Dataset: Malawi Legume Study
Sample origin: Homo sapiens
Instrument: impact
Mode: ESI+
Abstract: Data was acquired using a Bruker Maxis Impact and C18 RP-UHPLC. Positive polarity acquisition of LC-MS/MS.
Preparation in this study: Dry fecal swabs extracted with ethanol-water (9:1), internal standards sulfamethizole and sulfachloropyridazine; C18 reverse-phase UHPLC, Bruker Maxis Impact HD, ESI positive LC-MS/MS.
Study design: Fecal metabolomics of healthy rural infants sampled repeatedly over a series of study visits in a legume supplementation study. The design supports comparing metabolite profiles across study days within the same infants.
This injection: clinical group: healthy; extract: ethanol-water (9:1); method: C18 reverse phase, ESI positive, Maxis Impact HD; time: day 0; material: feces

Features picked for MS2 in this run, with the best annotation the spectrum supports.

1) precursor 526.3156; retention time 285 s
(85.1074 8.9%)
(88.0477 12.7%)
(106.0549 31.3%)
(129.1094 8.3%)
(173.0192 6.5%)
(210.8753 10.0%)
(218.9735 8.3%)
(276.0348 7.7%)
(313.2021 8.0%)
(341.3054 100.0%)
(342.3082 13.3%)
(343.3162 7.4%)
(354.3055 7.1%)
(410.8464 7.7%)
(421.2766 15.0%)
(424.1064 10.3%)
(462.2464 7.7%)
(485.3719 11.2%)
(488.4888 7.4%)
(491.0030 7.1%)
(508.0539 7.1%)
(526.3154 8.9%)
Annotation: Composition C24H49NO9P+; not identified further. Likely class: Glycerophospholipids.
Assigned peaks: 313.2021 C17H29O5+; 341.3054 C21H41O3+ loss of C3H8NO6P; 526.3154 C24H49NO9P+ (precursor)

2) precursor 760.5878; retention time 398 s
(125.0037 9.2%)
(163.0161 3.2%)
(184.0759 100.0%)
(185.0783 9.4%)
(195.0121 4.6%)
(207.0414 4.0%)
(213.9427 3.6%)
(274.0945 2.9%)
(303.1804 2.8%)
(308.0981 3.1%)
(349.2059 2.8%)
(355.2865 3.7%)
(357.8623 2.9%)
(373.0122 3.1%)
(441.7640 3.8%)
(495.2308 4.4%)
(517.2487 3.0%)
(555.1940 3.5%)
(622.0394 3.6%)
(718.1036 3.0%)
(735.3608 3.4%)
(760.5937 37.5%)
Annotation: Lipid PC 34:1 (C42H82NO8P, [M+H]+); chains and positions are not fixed.
Assigned peaks: 184.0759 C12H10NO+; 760.5937 C42H83NO8P+ (precursor)

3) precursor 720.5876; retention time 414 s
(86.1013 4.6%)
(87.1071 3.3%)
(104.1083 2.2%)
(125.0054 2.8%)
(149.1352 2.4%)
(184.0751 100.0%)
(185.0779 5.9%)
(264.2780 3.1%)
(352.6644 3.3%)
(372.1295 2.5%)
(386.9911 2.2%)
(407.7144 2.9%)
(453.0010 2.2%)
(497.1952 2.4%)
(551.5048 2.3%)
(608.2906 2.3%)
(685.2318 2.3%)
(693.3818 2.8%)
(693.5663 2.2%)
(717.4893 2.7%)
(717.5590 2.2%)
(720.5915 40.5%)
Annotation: ether phosphatidylcholine; PC O-32:0; C40H82NO7P; [M+H]+.
Assigned peaks: 184.0751 C12H10NO+; 720.5915 C40H83NO7P+ (precursor)

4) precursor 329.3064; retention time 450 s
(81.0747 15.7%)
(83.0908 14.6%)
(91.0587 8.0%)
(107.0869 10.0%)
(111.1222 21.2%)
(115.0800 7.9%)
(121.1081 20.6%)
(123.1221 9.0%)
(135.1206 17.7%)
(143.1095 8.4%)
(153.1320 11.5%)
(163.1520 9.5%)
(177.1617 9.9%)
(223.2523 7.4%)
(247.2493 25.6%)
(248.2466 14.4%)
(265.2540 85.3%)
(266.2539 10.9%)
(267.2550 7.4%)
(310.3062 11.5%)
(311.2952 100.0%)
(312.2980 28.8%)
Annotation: Composition C20H41O3+; not identified further.
Structure candidates for C20H40O3 [M+H]+, most likely first: Glycol stearate, CCCCCCCCCCCCCCCCCC(=O)OCCO (0.21); 3-hydroxyeicosanoate, CCCCCCCCCCCCCCCCCC(O)CC(=O)O (0.03); other (0.76)
Assigned peaks: 107.0869 C8H11+; 265.2540 C18H33O+ loss of C2H8O2; 311.2952 C20H39O2+ loss of H2O

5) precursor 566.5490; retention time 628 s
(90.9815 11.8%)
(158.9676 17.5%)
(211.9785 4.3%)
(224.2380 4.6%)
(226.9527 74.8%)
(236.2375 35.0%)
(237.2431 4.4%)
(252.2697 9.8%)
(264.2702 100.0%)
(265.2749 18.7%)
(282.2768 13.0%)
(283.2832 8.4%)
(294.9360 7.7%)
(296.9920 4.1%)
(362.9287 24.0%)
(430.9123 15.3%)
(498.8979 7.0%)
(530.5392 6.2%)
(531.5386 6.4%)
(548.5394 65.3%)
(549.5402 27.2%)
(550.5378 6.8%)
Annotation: [M+H]+ of Cer 36:1;O2, C36H71NO3 (rule-based lipid annotation).
Assigned peaks: 224.2380 C15H30N+; 236.2375 C16H30N+; 252.2697 C17H34N+; 264.2702 C18H34N+; 548.5394 C36H70NO2+ loss of H2O
